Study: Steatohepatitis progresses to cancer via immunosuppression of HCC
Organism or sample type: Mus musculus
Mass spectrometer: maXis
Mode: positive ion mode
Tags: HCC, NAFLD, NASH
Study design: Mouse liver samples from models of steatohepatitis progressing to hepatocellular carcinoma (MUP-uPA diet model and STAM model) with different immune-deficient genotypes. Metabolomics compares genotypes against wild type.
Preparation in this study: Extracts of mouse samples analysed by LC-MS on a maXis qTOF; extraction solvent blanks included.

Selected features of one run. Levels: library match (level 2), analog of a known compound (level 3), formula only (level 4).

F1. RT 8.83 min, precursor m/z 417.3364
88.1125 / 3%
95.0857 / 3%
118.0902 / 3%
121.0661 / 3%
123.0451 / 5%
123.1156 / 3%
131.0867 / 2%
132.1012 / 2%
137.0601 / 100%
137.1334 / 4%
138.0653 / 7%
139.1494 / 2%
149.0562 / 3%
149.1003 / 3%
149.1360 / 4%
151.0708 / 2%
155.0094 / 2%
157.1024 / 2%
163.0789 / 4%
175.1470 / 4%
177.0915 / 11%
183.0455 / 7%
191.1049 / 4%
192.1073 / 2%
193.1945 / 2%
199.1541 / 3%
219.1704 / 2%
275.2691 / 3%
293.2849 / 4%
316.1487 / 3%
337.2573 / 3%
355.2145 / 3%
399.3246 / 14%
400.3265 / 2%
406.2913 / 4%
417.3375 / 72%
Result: The ion is C27H45O3+.
Assigned peaks: m/z 417.3375 precursor; m/z 399.3246 C27H43O2+; m/z 293.2849 C20H37O+; m/z 177.0915 C11H13O2+; m/z 137.0601 C8H9O2+; m/z 123.0451 C7H7O2+

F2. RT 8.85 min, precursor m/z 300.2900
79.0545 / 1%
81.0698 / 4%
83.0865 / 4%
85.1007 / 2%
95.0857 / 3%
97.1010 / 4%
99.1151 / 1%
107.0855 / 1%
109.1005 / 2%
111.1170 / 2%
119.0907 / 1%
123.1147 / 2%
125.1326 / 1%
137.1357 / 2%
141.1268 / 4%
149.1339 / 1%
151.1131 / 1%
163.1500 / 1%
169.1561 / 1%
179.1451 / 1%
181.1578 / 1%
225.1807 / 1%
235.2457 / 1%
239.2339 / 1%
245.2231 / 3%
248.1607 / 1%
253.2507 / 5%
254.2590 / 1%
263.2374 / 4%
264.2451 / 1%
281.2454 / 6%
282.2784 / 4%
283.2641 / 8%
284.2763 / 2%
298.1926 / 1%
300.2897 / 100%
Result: The ion is C18H38NO2+.
Assigned peaks: m/z 300.2897 precursor; m/z 283.2641 C18H35O2+; m/z 282.2784 C18H36NO+; m/z 151.1131 C10H15O+; m/z 149.1339 C11H17+; m/z 141.1268 C9H17O+; m/z 125.1326 C9H17+; m/z 111.1170 C8H15+; m/z 109.1005 C8H13+; m/z 107.0855 C8H11+; m/z 97.1010 C7H13+; m/z 95.0857 C7H11+; m/z 85.1007 C6H13+; m/z 83.0865 C6H11+; m/z 81.0698 C6H9+; m/z 79.0545 C6H7+

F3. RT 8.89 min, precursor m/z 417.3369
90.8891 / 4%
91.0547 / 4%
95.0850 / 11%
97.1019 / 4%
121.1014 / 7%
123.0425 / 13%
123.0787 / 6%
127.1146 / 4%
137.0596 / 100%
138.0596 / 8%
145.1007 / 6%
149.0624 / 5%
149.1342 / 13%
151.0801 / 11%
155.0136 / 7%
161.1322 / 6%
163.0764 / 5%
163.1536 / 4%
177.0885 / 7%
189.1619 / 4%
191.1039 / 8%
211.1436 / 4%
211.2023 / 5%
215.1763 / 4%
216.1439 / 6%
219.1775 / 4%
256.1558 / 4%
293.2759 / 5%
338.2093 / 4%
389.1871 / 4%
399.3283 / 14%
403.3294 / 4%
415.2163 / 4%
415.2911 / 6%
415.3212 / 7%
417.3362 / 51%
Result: The ion is C27H45O3+.
Assigned peaks: m/z 417.3362 precursor; m/z 399.3283 C27H43O2+; m/z 163.0764 C10H11O2+; m/z 161.1322 C12H17+; m/z 145.1007 C11H13+; m/z 137.0596 C8H9O2+; m/z 121.1014 C9H13+; m/z 95.0850 C7H11+; m/z 91.0547 C7H7+

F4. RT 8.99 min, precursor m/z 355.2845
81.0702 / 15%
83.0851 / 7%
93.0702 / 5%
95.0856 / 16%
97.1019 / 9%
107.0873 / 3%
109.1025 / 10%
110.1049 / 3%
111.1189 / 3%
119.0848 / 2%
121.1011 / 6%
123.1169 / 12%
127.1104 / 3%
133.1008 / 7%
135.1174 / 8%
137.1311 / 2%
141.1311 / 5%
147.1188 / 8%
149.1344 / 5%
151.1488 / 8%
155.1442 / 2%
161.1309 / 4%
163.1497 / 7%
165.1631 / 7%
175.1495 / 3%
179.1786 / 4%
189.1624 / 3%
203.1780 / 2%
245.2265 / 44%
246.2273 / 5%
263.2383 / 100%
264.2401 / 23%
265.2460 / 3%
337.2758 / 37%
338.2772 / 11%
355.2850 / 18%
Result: [M+H]+ of MG 18:2, C21H38O4; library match, given at the level the spectrum supports. (monoacylglycerol).
Assigned peaks: m/z 355.2850 precursor; m/z 337.2758 C21H37O3+; m/z 263.2383 C18H31O+; m/z 245.2265 C18H29+; m/z 179.1786 C13H23+; m/z 175.1495 C13H19+; m/z 165.1631 C12H21+; m/z 155.1442 C10H19O+; m/z 151.1488 C11H19+; m/z 135.1174 C10H15+; m/z 133.1008 C10H13+; m/z 123.1169 C9H15+; m/z 121.1011 C9H13+; m/z 119.0848 C9H11+; m/z 109.1025 C8H13+; m/z 97.1019 C7H13+; m/z 95.0856 C7H11+; m/z 93.0702 C7H9+; m/z 83.0851 C6H11+; m/z 81.0702 C6H9+

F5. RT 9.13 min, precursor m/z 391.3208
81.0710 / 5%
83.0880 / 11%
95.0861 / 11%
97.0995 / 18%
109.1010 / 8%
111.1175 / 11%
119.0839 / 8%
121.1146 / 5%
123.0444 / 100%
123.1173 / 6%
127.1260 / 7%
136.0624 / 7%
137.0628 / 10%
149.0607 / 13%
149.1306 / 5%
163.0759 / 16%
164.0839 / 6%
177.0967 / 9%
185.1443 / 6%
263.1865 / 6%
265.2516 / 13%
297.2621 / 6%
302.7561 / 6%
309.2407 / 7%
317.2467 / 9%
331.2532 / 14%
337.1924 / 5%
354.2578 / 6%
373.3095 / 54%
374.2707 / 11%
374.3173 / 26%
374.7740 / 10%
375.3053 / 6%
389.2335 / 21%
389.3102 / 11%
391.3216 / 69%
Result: The ion is C25H43O3+.
Assigned peaks: m/z 391.3216 precursor; m/z 374.3173 C25H42O2+•; m/z 373.3095 C25H41O2+; m/z 317.2467 C21H33O2+; m/z 309.2407 C19H33O3+; m/z 265.2516 C18H33O+; m/z 163.0759 C10H11O2+; m/z 149.0607 C9H9O2+; m/z 123.1173 C9H15+; m/z 123.0444 C7H7O2+; m/z 111.1175 C8H15+; m/z 109.1010 C8H13+; m/z 95.0861 C7H11+; m/z 81.0710 C6H9+
